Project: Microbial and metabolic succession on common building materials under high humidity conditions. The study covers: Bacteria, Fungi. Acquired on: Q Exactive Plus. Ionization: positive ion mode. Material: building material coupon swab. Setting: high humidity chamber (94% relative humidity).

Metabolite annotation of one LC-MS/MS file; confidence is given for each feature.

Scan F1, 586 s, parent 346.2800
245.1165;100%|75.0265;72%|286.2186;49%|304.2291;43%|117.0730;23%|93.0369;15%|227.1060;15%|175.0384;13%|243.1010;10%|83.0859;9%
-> Unknown.

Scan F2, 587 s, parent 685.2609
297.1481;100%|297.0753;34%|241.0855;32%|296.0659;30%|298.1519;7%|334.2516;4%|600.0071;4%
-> No annotation.

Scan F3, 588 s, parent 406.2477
279.1971;100% C20H25N+•|270.1228;95% C15H16N3O2+|406.2480;85% C25H32N3O2+ (precursor)|264.1739;56% C19H22N+|278.1894;27% C20H24N+|210.1274;25% C15H16N+|280.2002;15%|337.1742;15%|338.1853;14% C20H24N3O2+|69.0704;14% C5H9+
-> Likely formula C25H31N3O2 ([M+H]+, ion C25H32N3O2+). Likely class: Carboxylic acids and derivatives. (p = 0.99)

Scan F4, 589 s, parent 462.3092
338.1844;100%|406.2479;67% C25H32N3O2+|198.1272;45% C14H16N+|266.1894;43% C19H24N+|270.1228;38% C15H16N3O2+|334.2509;22%|279.1973;17% C20H25N+•|210.1273;16% C15H16N+|278.1897;16% C20H24N+|407.2518;13%
-> Neutral formula C29H39N3O2 ([M+H]+); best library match echinulin, SMILES C=CC(C)(C)c1[nH]c2c(CC=C(C)C)cc(CC=C(C)C)cc2c1CC1NC(=O)C(C)NC1=O.

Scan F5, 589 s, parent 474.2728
334.1536;100% C20H20N3O2+|402.2160;99% C25H28N3O2+|333.1449;52%|350.1482;51%|320.1390;34% C19H18N3O2+|338.1501;34% C19H20N3O3+|346.1542;30% C21H20N3O2+|332.1396;27% C20H18N3O2+|403.2220;15%|266.0927;12% C15H12N3O2+
-> Likely formula C29H35N3O3 ([M+H]+, ion C29H36N3O3+). (p = 0.92)

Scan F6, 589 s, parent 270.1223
270.1234;100% C15H16N3O2+ (precursor)|143.0726;75% C10H9N+•|171.0910;46% C11H11N2+|198.1271;46% C14H16N+|199.0864;15% C12H11N2O+|230.2118;14%|130.0647;11% C9H8N+|144.0808;8% C10H10N+|170.0838;7%|69.0704;5% C5H9+
-> Composition C15H16N3O2+; not identified further. (p = 0.99)

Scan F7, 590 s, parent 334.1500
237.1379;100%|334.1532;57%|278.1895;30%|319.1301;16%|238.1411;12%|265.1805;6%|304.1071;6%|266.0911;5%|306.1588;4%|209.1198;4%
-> Unknown.

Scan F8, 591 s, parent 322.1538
266.0916;100% C15H12N3O2+|254.0915;98% C14H12N3O2+|69.0705;39% C5H9+|253.0838;25% C14H11N3O2+•|322.1534;24% C19H20N3O2+ (precursor)|226.0967;20% C13H12N3O+|267.0951;12%|255.0954;12%|238.0969;10% C14H12N3O+|155.0604;9% C10H7N2+
-> Composition C19H20N3O2+; not identified further. (p = 1.00)

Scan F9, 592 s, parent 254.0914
254.0920;100% C14H12N3O2+ (precursor)|226.0967;54% C13H12N3O+|155.0604;34% C10H7N2+|157.0754;16% C10H9N2+|81.0703;6%|95.0858;6%|227.1018;5%|107.0854;5%|69.0703;5%|191.0857;5%
-> Composition C14H12N3O2+; not identified further. (p = 1.00)

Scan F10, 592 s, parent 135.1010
73.0653;100% C4H9O+|89.0600;19% C4H9O2+|59.0499;6% C3H7O+
-> Composition C6H15O3+; not identified further. (p = 1.00)

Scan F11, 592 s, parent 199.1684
69.0704;100% C5H9+|74.0969;50%|111.1168;44% C8H15+|158.1538;13%|100.0759;12%|117.9595;5%|83.0858;4% C6H11+|55.0549;4% C4H7+|95.0862;4% C7H11+
-> Likely formula C12H22O2 ([M+H]+, ion C12H23O2+). (p = 0.95)

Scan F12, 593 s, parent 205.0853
149.0230;100% C8H5O3+|87.0445;18% C4H7O2+|57.0706;13% C4H9+
-> Composition C12H13O3+; not identified further. (p = 1.00)

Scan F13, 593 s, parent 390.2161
266.0916;100% C15H12N3O2+|254.0916;76% C14H12N3O2+|334.1533;54%|322.1530;33%|69.0704;31% C5H9+|321.1453;15%|253.0842;14% C14H11N3O2+•|267.0952;10%|237.1378;10% C16H17N2+|335.1570;9%
-> Likely formula C24H27N3O2 ([M+H]+, ion C24H28N3O2+). (p = 1.00).
Possible structures for C24H27N3O2 [M+H]+ (probability): 0.12 C=CC(C)(C)c1[nH]c2c(CC=C(C)C)cccc2c1C=c1nc(O)c(=C)[nH]c1=O | 0.10 C=CC(C)(C)c1[nH]c2cc(CC=C(C)C)ccc2c1C=c1nc(O)c(=C)nc1O | 0.07 C=CC(C)(C)c1[nH]c2ccc(CC=C(C)C)cc2c1C=c1nc(O)c(=C)[nH]c1=O | 0.71 other

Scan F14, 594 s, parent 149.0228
149.0230;100% C8H5O3+ (precursor)|121.0283;13% C7H5O2+|73.0653;10%|59.0499;6%|105.0335;2% C7H5O+|65.0390;2% C5H5+|93.0335;2% C6H5O+|111.0441;1%|87.0444;1%
-> Composition C8H5O3+; not identified further. (p = 1.00)

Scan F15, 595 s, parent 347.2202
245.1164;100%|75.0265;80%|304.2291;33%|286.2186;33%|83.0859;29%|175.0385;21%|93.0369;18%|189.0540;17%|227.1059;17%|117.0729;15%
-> No confident match or formula.

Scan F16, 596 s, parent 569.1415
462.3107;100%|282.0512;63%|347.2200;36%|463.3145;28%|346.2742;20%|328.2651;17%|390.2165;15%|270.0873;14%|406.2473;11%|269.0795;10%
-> Unassigned.

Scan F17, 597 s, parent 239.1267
105.0337;100% C7H5O+|163.0749;80% C10H11O2+|59.0499;43% C3H7O+|103.0755;8% C5H11O2+|89.0602;5% C4H9O2+|149.0594;4% C9H9O2+
-> Likely formula C13H18O4 ([M+H]+, ion C13H19O4+). (p = 0.99).
Possible structures for C13H18O4 [M+H]+ (probability): 0.14 2-[2-(2-methoxyethoxy)ethoxy]-1-phenylethanone, COCCOCCOCC(=O)c1ccccc1 | 0.09 1-(2-hydroxypropoxy)propan-2-yl benzoate, CC(O)COCC(C)OC(=O)c1ccccc1 | 0.77 other

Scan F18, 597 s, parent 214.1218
196.1116;100% C14H14N+|214.1225;41% C14H16NO+ (precursor)|156.0807;22% C11H10N+|186.1281;8% C13H16N+|181.0892;7%|197.1148;7%|95.0859;5% C7H11+|194.9890;5%|137.1530;4%
-> Likely formula C14H15NO ([M+H]+, ion C14H16NO+). (p = 0.89).
Possible structures for C14H15NO [M+H]+ (probability): 0.10 [6-[(1E)-3-methylbuta-1,3-dienyl]-1H-indol-3-yl]methanol, C=C(C)C=Cc1ccc2c(CO)c[nH]c2c1 | 0.90 other

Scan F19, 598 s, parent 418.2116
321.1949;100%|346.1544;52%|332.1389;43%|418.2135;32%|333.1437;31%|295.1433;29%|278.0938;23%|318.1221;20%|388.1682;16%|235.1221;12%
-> No annotation.

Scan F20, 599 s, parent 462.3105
338.1847;100% C20H24N3O2+|406.2484;55% C25H32N3O2+|270.1231;51% C15H16N3O2+|266.1898;51% C19H24N+|198.1274;50% C14H16N+|334.2516;20% C24H32N+|210.1274;20% C15H16N+|279.1970;20% C20H25N+•|278.1896;17% C20H24N+|339.1883;16%
-> [M+H]+, C29H39N3O2, C=CC(C)(C)c1[nH]c2c(CC=C(C)C)cc(CC=C(C)C)cc2c1CC1NC(=O)C(C)NC1=O, echinulin [level 2] Co-elutes with F16, which gives this ion as a fragment: possibly formed in the source.
